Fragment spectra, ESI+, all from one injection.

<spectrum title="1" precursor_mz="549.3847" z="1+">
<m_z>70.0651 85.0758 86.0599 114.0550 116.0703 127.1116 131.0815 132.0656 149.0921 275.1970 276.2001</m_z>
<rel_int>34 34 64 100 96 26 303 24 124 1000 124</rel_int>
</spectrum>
Composition C26H53N4O8+; not identified further. Likely class: Carboxylic acids and derivatives. Retention time: 5.8 min.
Peak formulas, by exact mass: 86.0599 C4H8NO+; 114.0550 C5H8NO2+; 116.0703 C5H10NO2+; 131.0815 C5H11N2O2+; 149.0921 C5H13N2O3+; 275.1970 C13H27N2O4+

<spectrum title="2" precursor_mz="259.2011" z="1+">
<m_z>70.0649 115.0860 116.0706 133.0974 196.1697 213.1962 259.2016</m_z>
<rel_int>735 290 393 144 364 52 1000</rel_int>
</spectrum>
Ion C13H27N2O3+, likely [M+H]+ of C13H26N2O3; structure open. Likely class: Carboxylic acids and derivatives. Retention time: 5.2 min.
Peak formulas, by exact mass: 70.0649 C4H8N+; 115.0860 C5H11N2O+; 116.0706 C5H10NO2+; 133.0974 C5H13N2O2+; 196.1697 C12H22NO+ (CH5NO2 lost); 213.1962 C12H25N2O+ (CH2O2 lost); 259.2016 precursor
Chance of each structure for C13H26N2O3 [M+H]+: 0.14 2-amino-5-(octanoylamino)pentanoic acid, CCCCCCCC(=O)NCCCC(N)C(=O)O (in silico); 0.13 5-amino-2-(octanoylamino)pentanoic acid, CCCCCCCC(=O)NC(CCCN)C(=O)O; 0.73 something else

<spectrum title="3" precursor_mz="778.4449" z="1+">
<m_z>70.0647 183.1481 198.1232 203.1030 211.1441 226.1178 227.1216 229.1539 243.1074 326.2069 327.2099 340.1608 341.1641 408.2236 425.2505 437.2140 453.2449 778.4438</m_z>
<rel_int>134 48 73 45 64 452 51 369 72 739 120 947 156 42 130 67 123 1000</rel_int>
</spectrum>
Ion C36H60N9O10+, likely [M+H]+ of C36H59N9O10; structure open. Likely class: Polypeptides. Retention time: 4.8 min.
Peak formulas, by exact mass: 70.0647 C4H8N+; 198.1232 C9H16N3O2+; 211.1441 C11H19N2O2+; 226.1178 C10H16N3O3+; 229.1539 C11H21N2O3+; 778.4438 precursor

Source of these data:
Organism or sample type: Burkholderia
Instrument: impact
Preparation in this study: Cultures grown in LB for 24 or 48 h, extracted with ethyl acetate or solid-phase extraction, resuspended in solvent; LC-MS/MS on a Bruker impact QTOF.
Sample: medium: LB; time: 48 h; extract: solid-phase extraction; strain: Burkholderia thailandensis E264
Data set: Burkholderia trimethoprim LB
